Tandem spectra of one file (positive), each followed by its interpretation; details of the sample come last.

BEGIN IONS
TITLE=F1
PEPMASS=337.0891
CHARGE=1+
99.080 3 C6H11O+
141.091 2 C8H13O2+
159.102 3 C8H15O3+
175.037 10 C8H8NaO3+
176.042 1
177.055 3 C10H9O3+
185.042 15 C6H10NaO5+
186.045 2
270.028 1
337.089 100 precursor
END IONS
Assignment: Ion C14H18NaO8+, likely [M+Na]+ of C14H18O8; structure open. (p = 0.97). tR 2.1 min.
Chance of each structure for C14H18O8 [M+Na]+: COC(=O)c1ccccc1OC1OC(CO)C(O)C(O)C1O: 0.48; none of these: 0.52

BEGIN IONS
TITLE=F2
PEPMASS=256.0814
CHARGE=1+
110.036 5
123.044 5 C7H7O2+
125.060 7 C7H9O2+
137.047 32 C7H7NO2+•
153.054 18 C8H9O3+
166.014 5 C7H4NO4+ (C4H10O2 lost)
181.037 35 C8H7NO4+•
196.060 100 C9H10NO4+ (C2H4O2 lost)
197.064 12
225.063 5
END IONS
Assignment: Ion C11H14NO6+, likely [M+H]+ of C11H13NO6; structure open. (p = 0.98). tR 2.4 min.

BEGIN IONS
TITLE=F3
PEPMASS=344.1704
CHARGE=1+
85.029 1
105.070 10 C8H9+
121.065 15 C8H9O+
122.068 1
144.044 1
147.080 29 C10H11O+
148.084 3
165.091 100 C10H13O2+
166.094 13
END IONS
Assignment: Ion C16H26NO7+, likely [M+NH4]+ of C16H22O7; structure open. (p = 0.99). tR 2.1 min.

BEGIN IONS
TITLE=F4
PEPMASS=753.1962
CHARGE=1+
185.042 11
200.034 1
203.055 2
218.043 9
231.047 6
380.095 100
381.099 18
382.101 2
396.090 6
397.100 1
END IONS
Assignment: No confident match or formula. tR 2.0 min.

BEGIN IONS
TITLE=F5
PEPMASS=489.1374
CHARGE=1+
89.060 2 C4H9O2+
140.070 8
161.061 2
192.039 31 C8H9NaO4+•
193.049 8
224.059 2
319.085 6
328.670 2
458.125 3
489.137 100 precursor
END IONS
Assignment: Ion C22H26NaO11+, likely [M+Na]+ of C22H26O11; structure open. (p = 0.90). tR 2.3 min.

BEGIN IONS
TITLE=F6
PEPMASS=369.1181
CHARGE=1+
85.029 25 C4H5O2+
91.054 100 C7H7+
97.029 16 C5H5O2+
113.023 8 C5H5O3+
124.087 9
127.039 12 C6H7O3+
141.018 17 C6H5O4+
145.050 9 C6H9O4+
193.086 35 C11H13O3+
301.005 9
END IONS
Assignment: Ion formula C17H21O9+; adduct and structure open. (p = 0.98). tR 2.2 min.

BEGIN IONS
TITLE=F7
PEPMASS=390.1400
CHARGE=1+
85.029 92 C4H5O2+
97.028 49 C5H5O2+
105.018 41 C3H5O4+
109.028 37 C6H5O2+
127.039 100 C6H7O3+
145.050 46 C6H9O4+
149.023 28 C8H5O3+
159.029 36 C6H7O5+
166.050 62 C8H8NO3+
167.054 48
END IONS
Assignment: Ion formula C16H24NO10+; adduct and structure open. (p = 0.99). tR 2.3 min.

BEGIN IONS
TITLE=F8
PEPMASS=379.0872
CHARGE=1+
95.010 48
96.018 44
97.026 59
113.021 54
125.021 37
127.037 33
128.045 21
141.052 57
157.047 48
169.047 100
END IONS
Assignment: No annotation. tR 2.4 min.

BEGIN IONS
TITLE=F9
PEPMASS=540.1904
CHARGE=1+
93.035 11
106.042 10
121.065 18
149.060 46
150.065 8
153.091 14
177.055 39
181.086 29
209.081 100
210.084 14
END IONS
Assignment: Unassigned. tR 2.5 min.

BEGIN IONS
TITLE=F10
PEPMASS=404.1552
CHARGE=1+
85.029 3
91.054 83 C7H7+
92.058 7
137.060 13 C8H9O2+
141.018 8 C6H5O4+
193.086 100 C11H13O3+
194.089 13
211.096 21 C11H15O4+
212.100 4
369.117 3
END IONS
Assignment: Ion C17H26NO10+, likely [M+NH4]+ of C17H22O10; structure open. Likely class: Organooxygen compounds. (p = 1.00). tR 2.2 min.
Chance of each structure for C17H22O10 [M+NH4]+: O=C(Cc1ccccc1)OCC(CO)OC1OC(C(=O)O)C(O)C(O)C1O (in silico): 0.07; O=C(Cc1ccccc1)OCC(O)COC1OC(C(=O)O)C(O)C(O)C1O (in silico): 0.04; none of these: 0.89

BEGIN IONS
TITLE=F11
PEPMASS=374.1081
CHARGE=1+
95.049 6 C6H7O+
110.060 11 C6H8NO+
123.044 6
138.055 7 C7H8NO2+
166.050 100 C8H8NO3+
167.053 10
178.050 17 C9H8NO3+
194.045 92 C9H8NO4+
195.048 11
212.055 8 C9H10NO5+
END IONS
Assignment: [M+H]+ of C15H19NO10. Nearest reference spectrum DIMBOA + O-Hex, O(C1Oc2cc(OC)ccc2N(O)C1=O)C1OC(CO)C(O)C(O)C1O; the fit is partial, so an isomer is as likely. tR 2.0 min.

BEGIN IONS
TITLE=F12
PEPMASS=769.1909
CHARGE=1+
185.042 100 C6H10NaO5+
186.046 8
203.053 17 C6H12NaO6+
216.027 5 C9H7NNaO4+
231.048 63 C7H12NaO7+
232.051 6
396.090 90 C15H19NNaO10+
397.094 19
447.062 4 C13H19O17+
465.072 7
END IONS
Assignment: Ion formula C30H38N2NaO20+; adduct and structure open. (p = 0.97). tR 2.0 min.

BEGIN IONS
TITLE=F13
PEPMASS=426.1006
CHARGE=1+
169.047 6 C6H10NaO4+
185.042 100 C6H10NaO5+
186.046 9
191.055 24 C7H11O6+
203.052 22 C6H12NaO6+
231.048 43 C7H12NaO7+
232.051 4
246.037 6 C10H9NNaO5+
409.098 4
426.101 28 precursor
END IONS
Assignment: Ion C16H21NNaO11+, likely [M+Na]+ of C16H21NO11; structure open. Likely class: Organooxygen compounds. (p = 0.96). tR 2.0 min.
Chance of each structure for C16H21NO11 [M+Na]+: COc1ccc2c(c1OC)OC(OC1OC(CO)C(O)C(O)C1O)C(=O)N2O: 0.46; COc1ccc2c(c1)OC(O)(C1(O)C(O)OC(CO)C(O)C1O)C(=O)N2OC: 0.05; COc1cc2c(cc1OC)N(O)C(=O)C(OC1OC(CO)C(O)C(O)C1O)O2 (in silico): 0.04; COc1c(CO)ccc2c1OC(OC1OC(CO)C(O)C(O)C1O)C(=O)N2O: 0.04; none of these: 0.41

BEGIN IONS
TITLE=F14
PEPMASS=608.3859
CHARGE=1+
87.044 12 C4H7O2+
89.060 100 C4H9O2+
90.063 5
131.072 4
133.086 67 C6H13O3+
134.089 5
177.112 18 C8H17O4+
178.118 3
221.141 2
591.358 6
END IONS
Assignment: Level 3: C26H54O14 | [M+NH4]+ | HO-PEG13-OH or isomer | OCCOCCOCCOCCOCCOCCOCCOCCOCCOCCOCCOCCOCCO. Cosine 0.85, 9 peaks. tR 2.5 min.

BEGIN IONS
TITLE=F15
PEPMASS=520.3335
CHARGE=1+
87.044 8 C4H7O2+
89.060 100 C4H9O2+
90.063 5
131.070 4 C6H11O3+
133.086 68 C6H13O3+
134.089 5
177.112 21 C8H17O4+
313.081 7
341.077 4
503.307 10 C22H47O12+ (NH3 lost)
END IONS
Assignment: Neutral formula C22H46O12 ([M+NH4]+); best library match undecaethylene glycol, SMILES OCCOCCOCCOCCOCCOCCOCCOCCOCCOCCOCCO. Stereochemistry is not determined. (Organooxygen compounds). tR 2.3 min.

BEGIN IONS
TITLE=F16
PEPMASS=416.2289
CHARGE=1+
81.070 13 C6H9+
84.082 11 C5H10N+
102.091 10 C5H12NO+
123.117 41 C9H15+
145.050 19 C6H9O4+
159.065 25 C7H11O4+
202.107 89 C9H16NO4+
216.123 100 C10H18NO4+
217.130 13
416.228 69 precursor
END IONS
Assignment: Ion C20H34NO8+, likely [M+H]+ of C20H33NO8; structure open. (p = 0.95). tR 2.2 min.

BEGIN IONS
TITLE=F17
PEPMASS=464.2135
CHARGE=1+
85.029 19 C4H5O2+
97.029 11 C5H5O2+
105.070 100 C8H9+
106.073 12
127.039 6 C6H7O3+
140.068 10
145.050 12 C6H9O4+
224.058 1
301.075 5
302.079 4
END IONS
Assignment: Ion C20H34NO11+, likely [M+NH4]+ of C20H30O11; structure open. Likely class: Organooxygen compounds. (p = 0.99). tR 2.1 min.
Chance of each structure for C20H30O11 [M+NH4]+: CC(OC1OC(COC2OC(CO)C(O)C(O)C2O)C(O)C(O)C1O)c1ccccc1: 0.10; none of these: 0.90

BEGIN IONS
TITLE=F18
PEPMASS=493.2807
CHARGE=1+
84.081 11 C5H10N+
98.096 21 C6H12N+
100.076 16 C5H10NO+
112.112 11 C7H14N+
155.118 19 C8H15N2O+
214.191 11 C11H24N3O+
251.070 25 C16H11O3+
265.086 18 C17H13O3+
348.122 11 C21H18NO4+
493.281 100 precursor
END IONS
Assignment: Ion C28H37N4O4+, likely [M+H]+ of C28H36N4O4; structure open. (p = 0.99). tR 2.0 min.
Chance of each structure for C28H36N4O4 [M+H]+: O=C1C2c3cc(ccc3OC2c2ccc(O)cc2)C2CC(O)=NCCCN1CCCCNCCCN2: 0.28; O=C1CC2NCCCNCCCCN(CCCN1)C(=O)C=Cc1ccc(O)c(c1)Oc1ccc2cc1: 0.17; O=C1CC2NCCCCNCCCN(CCCN1)C(=O)C1c3cc2ccc3OC1c1ccc(O)cc1: 0.05; O=C1CC2NCCCNCCCCN(CCCN1)C(=O)C1c3c(cccc32)OC1c1ccc(O)cc1: 0.04; none of these: 0.46

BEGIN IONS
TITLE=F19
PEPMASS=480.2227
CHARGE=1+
93.034 13 C6H5O+
106.041 8
121.065 15 C8H9O+
125.060 7 C7H9O2+
149.060 41 C9H9O2+
153.091 15 C9H13O2+
177.055 35 C10H9O3+
181.086 31 C10H13O3+
209.081 100 C11H13O4+
210.085 15
END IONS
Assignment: Ion C24H34NO9+, likely [M+NH4]+ of C24H30O9; structure open. (p = 0.96). tR 2.4 min.

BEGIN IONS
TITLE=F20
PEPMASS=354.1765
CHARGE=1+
85.029 82 C4H5O2+
87.008 30 C3H3O3+
97.028 34 C5H5O2+
99.044 13 C5H7O2+
105.018 100 C3H5O4+
109.028 26 C6H5O2+
127.039 87 C6H7O3+
145.050 33 C6H9O4+
159.029 16 C6H7O5+
231.050 26
END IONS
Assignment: Ion C14H28NO9+, likely [M+NH4]+ of C14H24O9; structure open. Likely class: Fatty Acyls. (p = 1.00). tR 2.5 min.
Chance of each structure for C14H24O9 [M+NH4]+: CC(C)CCOC1OC(COC(=O)CC(=O)O)C(O)C(O)C1O (in silico): 0.07; CCCCCOC1OC(COC(=O)CC(=O)O)C(O)C(O)C1O (in silico): 0.05; none of these: 0.88

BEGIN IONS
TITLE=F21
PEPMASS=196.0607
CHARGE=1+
110.036 2
113.964 4
137.047 25 C7H7NO2+•
140.071 4 C7H10NO2+ (C2O2 lost)
150.055 5 C8H8NO2+ (CH2O2 lost)
173.012 2
178.050 7 C9H8NO3+ (H2O lost)
179.107 2
181.037 9 C8H7NO4+•
196.060 100 precursor
END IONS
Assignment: Ion formula C9H10NO4+; adduct and structure open. (p = 1.00). tR 2.5 min.

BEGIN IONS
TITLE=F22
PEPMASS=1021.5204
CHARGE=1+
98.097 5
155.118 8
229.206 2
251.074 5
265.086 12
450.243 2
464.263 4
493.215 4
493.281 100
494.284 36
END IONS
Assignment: Unknown. tR 2.2 min.

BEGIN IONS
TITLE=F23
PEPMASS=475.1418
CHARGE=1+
161.060 4 C10H9O2+
185.042 9 C6H10NaO5+
193.047 43 C8H10NaO4+
194.051 4
207.063 4 C9H12NaO4+
225.074 47 C9H14NaO5+
226.081 5
313.089 6 C12H18NaO8+
387.126 23 C15H24NaO10+ (C3H4O3 lost)
475.142 100 precursor
END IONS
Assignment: Ion C18H28NaO13+, likely [M+Na]+ of C18H28O13; structure open. (p = 0.96). tR 2.1 min.

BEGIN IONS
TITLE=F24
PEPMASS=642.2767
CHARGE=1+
85.028 10 C4H5O2+
121.065 10 C8H9O+
149.060 39 C9H9O2+
177.055 6 C10H9O3+
181.086 47 C10H13O3+
182.093 7
193.086 7 C11H13O3+
209.081 100 C11H13O4+
210.089 15 C11H14O4+•
371.141 5
END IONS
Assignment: Ion C30H44NO14+, likely [M+NH4]+ of C30H40O14; structure open. (p = 0.99). tR 2.1 min.

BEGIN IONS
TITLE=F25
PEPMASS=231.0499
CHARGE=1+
81.034 89 C5H5O+
85.028 100 C4H5O2+
87.008 57 C3H3O3+
97.029 14 C5H5O2+
99.044 66 C5H7O2+
105.018 10 C3H5O4+
109.028 72 C6H5O2+
127.039 79 C6H7O3+
213.040 11 C9H9O6+ (H2O lost)
231.053 10
END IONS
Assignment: Ion formula C9H11O7+; adduct and structure open. (p = 0.99). tR 2.5 min.

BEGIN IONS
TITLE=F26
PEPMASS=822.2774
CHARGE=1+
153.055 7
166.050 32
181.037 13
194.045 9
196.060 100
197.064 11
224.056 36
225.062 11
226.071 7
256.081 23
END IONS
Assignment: Unknown. tR 2.4 min.

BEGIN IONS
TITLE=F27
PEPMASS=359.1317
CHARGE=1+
86.097 1
207.068 2
227.056 1
271.047 2
273.131 3 C11H22NaO6+ (C3H2O3 lost)
315.107 1
315.141 17 C13H24NaO7+ (CO2 lost)
316.146 3
359.132 100 precursor
END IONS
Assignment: Ion C14H24NaO9+, likely [M+Na]+ of C14H24O9; structure open. Likely class: Fatty Acyls. (p = 0.98). tR 2.5 min.

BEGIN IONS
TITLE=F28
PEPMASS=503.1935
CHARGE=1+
85.029 23 C4H5O2+
131.049 50 C9H7O+
137.060 77 C8H9O2+
161.060 27 C10H9O2+
163.076 100 C10H11O2+
175.075 36 C11H11O2+
187.076 23 C12H11O2+
251.107 15 C17H15O2+
279.102 13 C18H15O3+
311.128 21 C19H19O4+
END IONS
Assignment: Ion formula C26H31O10+; adduct and structure open. (p = 0.99). tR 2.2 min.

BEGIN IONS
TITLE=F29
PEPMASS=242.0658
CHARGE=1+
123.044 12 C7H7O2+
125.060 14 C7H9O2+
137.047 49 C7H7NO2+•
153.055 23 C8H9O3+ (C2H3NO3 lost)
166.013 15 C7H4NO4+ (C3H8O2 lost)
179.058 22 C9H9NO3+•
181.037 48 C8H7NO4+•
196.060 96 C9H10NO4+ (CH2O2 lost)
224.055 100 C10H10NO5+ (H2O lost)
225.059 15
END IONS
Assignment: Ion formula C10H12NO6+; adduct and structure open. (p = 1.00). tR 2.0 min.

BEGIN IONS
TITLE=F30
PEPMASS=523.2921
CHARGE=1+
98.096 14 C6H12N+
133.029 11 C8H5O2+
134.072 12 C9H10O+•
155.118 23 C8H15N2O+
161.023 12 C9H5O3+
229.203 12 C11H25N4O+
277.085 12 C18H13O3+
281.081 24 C17H13O4+
295.097 18 C18H15O4+
523.292 100 precursor
END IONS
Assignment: Ion C29H39N4O5+, likely [M+H]+ of C29H38N4O5; structure open. (p = 0.97). tR 2.3 min.
Chance of each structure for C29H38N4O5 [M+H]+: Ephedradine B, COc1cc(C2Oc3ccc4cc3C2C(=O)N2CCCCNCCCNC4CC(O)=NCCC2)ccc1O: 0.11; COc1cc2cc3c1OC(c1ccc(O)cc1)C3C(=O)N1CCCCNCCCNC2CC(=O)NCCC1: 0.06; COc1ccc(C2Oc3c(O)cc4cc3C2C(=O)N2CCCCNCCCNC4CC(=O)NCCC2)cc1 (in silico): 0.05; none of these: 0.78

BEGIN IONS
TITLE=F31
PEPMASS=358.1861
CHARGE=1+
119.086 2
133.065 4
161.096 100 C11H13O+
162.100 14
166.050 31 C8H8NO3+
167.053 11
179.107 18 C11H15O2+
180.110 3
195.053 6
196.056 3
END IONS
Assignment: Ion formula C17H28NO7+; adduct and structure open. (p = 0.94). tR 2.4 min.

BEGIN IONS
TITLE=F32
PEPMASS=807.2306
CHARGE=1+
137.047 5
153.054 6 C8H9O3+
179.058 2
181.037 13 C8H7NO4+•
196.060 62 C9H10NO4+
197.064 7
224.055 100 C10H10NO5+
225.059 13
242.066 25 C10H12NO6+
243.069 3
END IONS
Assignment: Ion formula C32H43N2O22+; adduct and structure open. (p = 0.93). tR 2.0 min.
Chance of each structure for C16H21NO11 [2M+H]+: COc1ccc2c(c1OC)OC(OC1OC(CO)C(O)C(O)C1O)C(=O)N2O: 0.30; none of these: 0.70

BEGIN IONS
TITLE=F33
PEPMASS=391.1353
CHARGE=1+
85.028 6 C4H5O2+
110.060 6 C6H8NO+
123.044 4
138.055 6 C7H8NO2+
154.050 4 C7H8NO3+
166.050 98 C8H8NO3+
167.053 10
194.045 100 C9H8NO4+
195.048 12
212.055 25 C9H10NO5+
END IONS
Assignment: DIMBOA + O-Hex, COc1ccc2c(c1)OC(OC1OC(CO)C(O)C(O)C1O)C(=O)N2O or a close isomer (C15H19NO10, [M+NH4]+). Likely class: Organooxygen compounds. (p = 0.90). tR 2.0 min.
Chance of each structure for C15H19NO10 [M+NH4]+: DIMBOA + O-Hex, COc1ccc2c(c1)OC(OC1OC(CO)C(O)C(O)C1O)C(=O)N2O: 0.90; none of these: 0.10

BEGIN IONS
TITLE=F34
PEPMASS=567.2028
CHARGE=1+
85.029 3
122.060 2
123.044 4
138.055 2
166.050 100 C8H8NO3+
167.053 10
194.045 29 C9H8NO4+
195.050 5
208.060 2
226.071 12 C10H12NO5+
END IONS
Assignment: Ion C22H35N2O15+, likely [M+NH4]+ of C22H31NO15; structure open. (p = 0.99). tR 2.1 min.
Chance of each structure for C22H31NO15 [M+NH4]+: COc1ccc2c(c1)OC(OC1OC(CO)C(O)C(OC3OC(CO)C(O)C(O)C3O)C1O)C(=O)N2OC (in silico): 0.07; COc1ccc2c(c1)OC(OC1OC(COC3OC(CO)C(O)C(O)C3O)C(O)C(O)C1O)C(=O)N2OC (in silico): 0.05; COc1ccc2c(c1)OC(OC1OC(CO)C(OC3OC(CO)C(O)C(O)C3O)C(O)C1O)C(=O)N2OC (in silico): 0.04; none of these: 0.84

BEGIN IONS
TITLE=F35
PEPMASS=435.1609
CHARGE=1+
137.047 7
153.055 9 C8H9O3+
164.034 3
181.037 17 C8H7NO4+•
196.061 100 C9H10NO4+
197.064 11
224.056 19 C10H10NO5+
225.063 9
238.071 2
256.081 3
END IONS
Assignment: Ion C17H27N2O11+, likely [M+NH4]+ of C17H23NO11; structure open. (p = 0.95). tR 2.4 min.
Chance of each structure for C17H23NO11 [M+NH4]+: HDM2BOA-glucoside, COc1ccc2c(c1OC)OC(OC1OC(CO)C(O)C(O)C1O)C(=O)N2OC: 0.48; none of these: 0.52

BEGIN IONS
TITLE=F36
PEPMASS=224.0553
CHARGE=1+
123.044 11 C7H7O2+
125.060 11 C7H9O2+ (C3HNO3 lost)
137.047 38 C7H7NO2+•
164.034 12 C8H6NO3+ (C2H4O2 lost)
166.013 19 C7H4NO4+ (C3H6O lost)
179.058 47 C9H9NO3+•
180.029 12 C8H6NO4+ (C2H4O lost)
181.037 15 C8H7NO4+•
196.060 67 C9H10NO4+ (CO lost)
224.055 100 precursor
END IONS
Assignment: Ion formula C10H10NO5+; adduct and structure open. (p = 1.00). tR 2.0 min.

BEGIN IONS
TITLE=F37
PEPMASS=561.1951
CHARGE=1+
95.011 2 C3H4NaO2+
112.014 2
113.022 3 C3H6NaO3+
140.069 2
185.042 10 C6H10NaO5+
201.040 6 C8H9O6+
203.055 3 C8H11O6+
232.071 28 C11H13NaO4+•
233.078 3 C11H14NaO4+
561.194 100 precursor
END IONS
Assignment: Ion C26H34NaO12+, likely [M+Na]+ of C26H34O12; structure open. (p = 0.96). tR 2.4 min.

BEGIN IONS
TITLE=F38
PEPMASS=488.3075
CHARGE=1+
85.029 8 C4H5O2+
117.091 100 C6H13O2+
118.094 8
140.068 9
175.133 37 C9H19O3+
193.144 11 C9H21O4+
233.175 8 C12H25O4+
309.227 88 C15H33O6+
310.230 19
447.356 7
END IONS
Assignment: Ion C21H46NO11+, likely [M+NH4]+ of C21H42O11; structure open. (p = 0.99). tR 2.5 min.
Chance of each structure for C21H42O11 [M+NH4]+: CC(O)COC(C)COC(C)COC(C)COC(C)COC1OC(CO)C(O)C(O)C1O (in silico): 0.07; CC(CO)OCC(C)OCC(C)OCC(C)OCC(C)OC1OC(CO)C(O)C(O)C1O (in silico): 0.06; none of these: 0.87

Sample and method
Organism or sample type: Zea mays with Bacillus subtilis
MS platform: Q-Exactive
Study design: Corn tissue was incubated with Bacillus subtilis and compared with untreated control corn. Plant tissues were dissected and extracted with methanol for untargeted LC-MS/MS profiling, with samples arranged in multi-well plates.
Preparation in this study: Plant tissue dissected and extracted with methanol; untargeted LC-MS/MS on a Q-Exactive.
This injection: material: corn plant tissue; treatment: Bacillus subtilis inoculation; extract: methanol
Title: Corn-Bacillus Interaction V
